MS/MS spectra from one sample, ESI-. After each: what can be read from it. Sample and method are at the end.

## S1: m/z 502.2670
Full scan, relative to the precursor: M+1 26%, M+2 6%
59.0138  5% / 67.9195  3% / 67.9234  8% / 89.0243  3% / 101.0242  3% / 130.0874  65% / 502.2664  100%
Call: Ion C24H40NO10-, likely [M-H]- of C24H41NO10; structure open. Confidence 0.96. tR 7.6 min. Energy setting: 30.
Peaks:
  59.0138 C2H3O2-
  89.0243 C3H5O3-
  101.0242 C4H5O3-
  130.0874 C6H12NO2-
  502.2664 C24H40NO10- (precursor)

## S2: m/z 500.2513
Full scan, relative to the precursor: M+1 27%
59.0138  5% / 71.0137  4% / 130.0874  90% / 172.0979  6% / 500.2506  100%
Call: Ion C24H38NO10-, likely [M-H]- of C24H39NO10; structure open. Confidence 0.99. tR 7.7 min. Energy setting: 30.
Peaks:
  59.0138 C2H3O2-
  71.0137 C3H3O2-
  130.0874 C6H12NO2-
  172.0979 C8H14NO3-
  500.2506 C24H38NO10- (precursor)

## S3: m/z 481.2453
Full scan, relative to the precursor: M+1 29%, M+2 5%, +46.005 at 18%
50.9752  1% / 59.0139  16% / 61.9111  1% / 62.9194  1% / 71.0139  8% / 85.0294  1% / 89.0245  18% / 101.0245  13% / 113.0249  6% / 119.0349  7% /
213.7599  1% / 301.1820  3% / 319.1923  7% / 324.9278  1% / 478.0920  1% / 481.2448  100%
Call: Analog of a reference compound (CC(C)=CCc1cc(OC2OC(CO)C(O)C(O)C2O)cc(CC=C(C)C)c1C(O)C(=O)O); mass difference +16.0313, +CH4. Likely C25H38O9, observed as [M-H]-. The link is tentative. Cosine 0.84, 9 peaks. tR 7.7 min. Energy setting: 30.
Peaks:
  59.0139 C2H3O2-
  71.0139 C3H3O2-
  85.0294 C4H5O2-
  89.0245 C3H5O3-
  101.0245 C4H5O3-
  113.0249 C5H5O3-
  119.0349 C4H7O4-
  301.1820 C19H25O3-
  319.1923 C19H27O4-
  481.2448 C25H37O9- (precursor)

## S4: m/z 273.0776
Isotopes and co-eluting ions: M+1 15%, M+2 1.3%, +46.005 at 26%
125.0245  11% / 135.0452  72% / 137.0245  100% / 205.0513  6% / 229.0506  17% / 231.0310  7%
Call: The ion is C15H13O5-. Confidence 1.00. tR 7.7 min. Energy setting: 30.
Peaks:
  125.0245 C6H5O3-
  135.0452 C8H7O2-
  137.0245 C7H5O3-
  205.0513 C11H9O4- (C4H4O lost)
  229.0506 C13H9O4- (C2H4O lost)

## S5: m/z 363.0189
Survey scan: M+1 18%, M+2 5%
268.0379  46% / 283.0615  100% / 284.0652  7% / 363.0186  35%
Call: Ion C16H11O8S-, likely [M-H]- of C16H12O8S; structure open. Confidence 0.99. tR 7.7 min. Energy setting: 30.
Peaks:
  268.0379 C15H8O5-•
  283.0615 C16H11O5- (SO3 lost)
  363.0186 C16H11O8S- (precursor)

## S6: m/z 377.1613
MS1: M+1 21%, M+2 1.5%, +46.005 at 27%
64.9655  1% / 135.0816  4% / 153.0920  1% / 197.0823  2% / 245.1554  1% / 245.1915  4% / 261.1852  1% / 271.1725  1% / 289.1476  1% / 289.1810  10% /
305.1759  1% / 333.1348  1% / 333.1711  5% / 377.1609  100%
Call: Ion C20H25O7-, likely [M-H]- of C20H26O7; structure open. Confidence 0.97. tR 7.8 min. Energy setting: 30.
Peaks:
  135.0816 C9H11O-
  153.0920 C9H13O2-
  197.0823 C10H13O4-
  245.1554 C16H21O2-
  245.1915 C17H25O-
  261.1852 C17H25O2-
  289.1810 C18H25O3- (C2O4 lost)
  305.1759 C18H25O4- (C2O3 lost)
  333.1348 C18H21O6- (C2H4O lost)
  333.1711 C19H25O5- (CO2 lost)
  377.1609 C20H25O7- (precursor)
Chance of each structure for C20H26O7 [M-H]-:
  Viburspiran, CCCCCC1C2C(=O)OC(=O)C23CCC12C(=O)OC(=O)C2CC(C)C3O 19%
  CC12CCC(C(=O)OC(=O)C34CCC(C)(C(=O)O3)C4(C)C)(OC1=O)C2(C)C 8%
  other 73%

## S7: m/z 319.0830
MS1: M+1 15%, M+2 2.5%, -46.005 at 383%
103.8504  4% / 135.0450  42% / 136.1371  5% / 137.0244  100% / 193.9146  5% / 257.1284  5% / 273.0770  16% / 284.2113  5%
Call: The ion is C16H15O7-. Confidence 1.00. tR 7.8 min. Energy setting: 30.
Peaks:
  135.0450 C8H7O2-
  137.0244 C7H5O3-
  273.0770 C15H13O5- (CH2O2 lost)

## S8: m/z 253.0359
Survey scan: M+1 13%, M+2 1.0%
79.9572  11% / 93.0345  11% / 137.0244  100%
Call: Ion C11H9O7-, likely [M-H]- of C11H10O7; structure open. Confidence 0.98. tR 7.9 min. Energy setting: 30.
Peaks:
  93.0345 C6H5O-
  137.0244 C7H5O3-
Chance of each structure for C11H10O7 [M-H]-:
  2-(4-hydroxybenzoyl)oxybutanedioic acid, O=C(O)CC(OC(=O)c1ccc(O)cc1)C(=O)O 10%
  2-(2-hydroxybenzoyl)oxybutanedioic acid, O=C(O)CC(OC(=O)c1ccccc1O)C(=O)O (in silico) 5%
  other 85%

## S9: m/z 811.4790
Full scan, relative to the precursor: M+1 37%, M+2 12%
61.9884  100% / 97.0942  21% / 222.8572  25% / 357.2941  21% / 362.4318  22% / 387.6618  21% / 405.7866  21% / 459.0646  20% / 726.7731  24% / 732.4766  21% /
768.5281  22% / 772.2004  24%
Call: No annotation. tR 7.9 min. Energy setting: 30.

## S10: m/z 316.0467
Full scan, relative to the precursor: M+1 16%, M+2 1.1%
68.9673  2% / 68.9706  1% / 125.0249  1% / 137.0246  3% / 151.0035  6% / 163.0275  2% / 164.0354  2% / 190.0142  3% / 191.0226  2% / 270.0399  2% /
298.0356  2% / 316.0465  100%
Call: The ion is C15H10NO7-. Confidence 0.99. tR 7.9 min. Energy setting: 30.
Peaks:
  125.0249 C6H5O3-
  137.0246 C7H5O3-
  163.0275 C8H5NO3-•
  164.0354 C8H6NO3-
  191.0226 C9H5NO4-•
  270.0399 C14H8NO5- (CH2O2 lost)
  298.0356 C15H8NO6- (H2O lost)
  316.0465 C15H10NO7- (precursor)

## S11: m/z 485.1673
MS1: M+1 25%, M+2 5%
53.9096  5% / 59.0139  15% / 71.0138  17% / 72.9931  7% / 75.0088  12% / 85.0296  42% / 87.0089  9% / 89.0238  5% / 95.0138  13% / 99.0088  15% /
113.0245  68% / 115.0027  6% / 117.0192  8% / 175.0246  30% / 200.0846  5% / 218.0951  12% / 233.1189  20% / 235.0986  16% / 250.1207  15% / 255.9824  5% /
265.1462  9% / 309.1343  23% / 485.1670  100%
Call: Ion C22H29O12-, likely [M-H]- of C22H30O12; structure open. Confidence 0.98. tR 8.0 min. Energy setting: 30.
Peaks:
  59.0139 C2H3O2-
  71.0138 C3H3O2-
  72.9931 C2HO3-
  75.0088 C2H3O3-
  85.0296 C4H5O2-
  87.0089 C3H3O3-
  89.0238 C3H5O3-
  95.0138 C5H3O2-
  99.0088 C4H3O3-
  113.0245 C5H5O3-
  115.0027 C4H3O4-
  117.0192 C4H5O4-
  175.0246 C6H7O6-
  218.0951 C13H14O3-•
  233.1189 C14H17O3-
  250.1207 C14H18O4-•
  309.1343 C16H21O6-
  485.1670 C22H29O12- (precursor)

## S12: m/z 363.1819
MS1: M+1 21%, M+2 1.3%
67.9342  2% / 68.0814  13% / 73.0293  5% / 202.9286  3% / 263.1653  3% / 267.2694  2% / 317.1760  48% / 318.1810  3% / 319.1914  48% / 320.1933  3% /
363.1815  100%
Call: The ion is C20H27O6-. Confidence 1.00. tR 8.0 min. Energy setting: 30.
Peaks:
  73.0293 C3H5O2-
  263.1653 C16H23O3-
  317.1760 C19H25O4- (CH2O2 lost)
  319.1914 C19H27O4- (CO2 lost)
  363.1815 C20H27O6- (precursor)

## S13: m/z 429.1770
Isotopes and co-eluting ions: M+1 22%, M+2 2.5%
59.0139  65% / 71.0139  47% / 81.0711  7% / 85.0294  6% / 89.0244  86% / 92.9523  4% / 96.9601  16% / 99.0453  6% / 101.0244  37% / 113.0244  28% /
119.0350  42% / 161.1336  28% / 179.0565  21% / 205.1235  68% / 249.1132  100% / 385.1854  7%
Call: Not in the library, but it fragments like 12:4+3O fatty acyl hexoside (O=C(O)CC1CCC(=O)C1CC=CCCOC1OC(CO)C(O)C(O)C1O) offset by +42.0106 = +C2H2O. Formula C20H30O10, [M-H]-. The formula is firmer than the structure. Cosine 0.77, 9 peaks. tR 8.0 min. Energy setting: 30.
Peaks:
  59.0139 C2H3O2-
  71.0139 C3H3O2-
  85.0294 C4H5O2-
  89.0244 C3H5O3-
  99.0453 C5H7O2-
  101.0244 C4H5O3-
  113.0244 C5H5O3-
  119.0350 C4H7O4-
  205.1235 C13H17O2-
  249.1132 C14H17O4-

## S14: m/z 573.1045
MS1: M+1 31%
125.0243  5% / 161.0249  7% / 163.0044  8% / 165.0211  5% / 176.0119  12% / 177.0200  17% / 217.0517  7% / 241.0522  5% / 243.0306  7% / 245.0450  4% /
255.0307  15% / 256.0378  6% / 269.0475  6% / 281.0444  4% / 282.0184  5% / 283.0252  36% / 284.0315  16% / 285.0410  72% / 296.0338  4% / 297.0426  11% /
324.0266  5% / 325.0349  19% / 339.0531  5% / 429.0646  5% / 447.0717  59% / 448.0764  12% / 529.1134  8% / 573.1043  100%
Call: Level 3: C30H22O12 | [M-H]- | O=C1Oc2cc(O)c3c(c2C12c1c(O)cc(O)cc1OC2c1ccc(O)c(O)c1)OC(c1ccc(O)c(O)c1)C(O)C3 or isomer. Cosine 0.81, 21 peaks. tR 8.1 min. Energy setting: 30.
Peaks:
  125.0243 C6H5O3-
  161.0249 C9H5O3-
  177.0200 C9H5O4-
  243.0306 C13H7O5-
  245.0450 C13H9O5-
  281.0444 C16H9O5-
  285.0410 C15H9O6-
  325.0349 C17H9O7-
  447.0717 C24H15O9-
  529.1134 C29H21O10- (CO2 lost)
  573.1043 C30H21O12- (precursor)

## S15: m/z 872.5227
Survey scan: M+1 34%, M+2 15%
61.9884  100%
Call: No annotation. tR 8.1 min. Energy setting: 30.

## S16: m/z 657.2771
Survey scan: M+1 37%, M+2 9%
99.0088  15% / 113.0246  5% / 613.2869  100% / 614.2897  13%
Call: Ion C31H45O15-, likely [M-H]- of C31H46O15; structure open. Confidence 0.97. tR 8.2 min. Energy setting: 30.
Peaks:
  99.0088 C4H3O3-
  113.0246 C5H5O3-
  613.2869 C30H45O13- (CO2 lost)

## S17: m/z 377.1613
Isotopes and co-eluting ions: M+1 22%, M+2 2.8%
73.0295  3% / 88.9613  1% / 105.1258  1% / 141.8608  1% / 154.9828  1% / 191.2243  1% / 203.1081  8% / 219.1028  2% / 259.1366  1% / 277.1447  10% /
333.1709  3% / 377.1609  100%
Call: Ion formula probably C20H25O7-. Confidence 0.80. tR 8.2 min. Energy setting: 30.
Peaks:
  73.0295 C3H5O2-
  203.1081 C13H15O2-
  219.1028 C13H15O3-
  277.1447 C16H21O4-
  333.1709 C19H25O5- (CO2 lost)
  377.1609 C20H25O7- (precursor)
Chance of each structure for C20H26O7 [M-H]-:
  15-Hydroxyeremantholide B, CCC(C)C1(O)OC2CC3(C)OC(=CC3=O)C(CO)=CC3OC(=O)C1(C)C32 17%
  C=CC(=O)Oc1c(CC(C)O)ccc(C(=O)OCCC)c1C(=O)OCCC 7%
  other 76%

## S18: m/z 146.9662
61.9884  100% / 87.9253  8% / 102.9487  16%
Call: Not annotated. tR 8.2 min. Energy setting: 30.

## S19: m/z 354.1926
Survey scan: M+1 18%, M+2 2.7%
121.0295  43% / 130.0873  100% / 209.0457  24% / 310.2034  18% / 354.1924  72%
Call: Ion C18H28NO6-, likely [M-H]- of C18H29NO6; structure open. Confidence 0.94. tR 8.3 min. Energy setting: 30.
Peaks:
  121.0295 C7H5O2-
  130.0873 C6H12NO2-
  209.0457 C10H9O5-
  310.2034 C17H28NO4- (CO2 lost)
  354.1924 C18H28NO6- (precursor)

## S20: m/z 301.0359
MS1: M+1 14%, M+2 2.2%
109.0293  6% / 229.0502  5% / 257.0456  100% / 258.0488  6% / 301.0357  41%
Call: The ion is C15H9O7-. Confidence 1.00. tR 8.3 min. Energy setting: 30.
Peaks:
  229.0502 C13H9O4- (C2O3 lost)
  257.0456 C14H9O5- (CO2 lost)
  301.0357 C15H9O7- (precursor)

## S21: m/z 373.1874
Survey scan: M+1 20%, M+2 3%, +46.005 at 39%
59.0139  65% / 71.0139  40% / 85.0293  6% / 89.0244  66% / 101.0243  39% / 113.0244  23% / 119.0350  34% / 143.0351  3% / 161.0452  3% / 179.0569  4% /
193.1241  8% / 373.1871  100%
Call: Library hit: 2-[2-[(Z)-pent-2-enyl]-3-[3,4,5-trihydroxy-6-(hydroxymethyl)oxan-2-yl]oxycyclopentyl]acetic acid; C18H30O8; [M-H]-; CCC=CCC1C(CC(=O)O)CCC1OC1OC(CO)C(O)C(O)C1O. No standard was run, so an isomer is possible. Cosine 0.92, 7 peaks. tR 8.3 min. Energy setting: 30.
Peaks:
  59.0139 C2H3O2-
  71.0139 C3H3O2-
  89.0244 C3H5O3-
  101.0243 C4H5O3-
  113.0244 C5H5O3-
  119.0350 C4H7O4-
  193.1241 C12H17O2-
  373.1871 C18H29O8- (precursor)

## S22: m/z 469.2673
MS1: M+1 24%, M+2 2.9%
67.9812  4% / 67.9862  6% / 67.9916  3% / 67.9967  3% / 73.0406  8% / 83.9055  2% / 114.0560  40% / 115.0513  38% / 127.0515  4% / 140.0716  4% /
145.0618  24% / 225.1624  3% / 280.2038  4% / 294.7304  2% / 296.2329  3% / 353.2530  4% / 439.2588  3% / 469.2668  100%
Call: Ion C22H37N4O7-, likely [M-H]- of C22H38N4O7; structure open. Confidence 0.96. tR 8.3 min. Energy setting: 30.
Peaks:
  73.0406 C2H5N2O-
  114.0560 C5H8NO2-
  115.0513 C4H7N2O2-
  127.0515 C5H7N2O2-
  140.0716 C7H10NO2-
  145.0618 C5H9N2O3-
  280.2038 C15H26N3O2-
  469.2668 C22H37N4O7- (precursor)

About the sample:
Acquired on: Thermo Scientific Q Exactive Plus
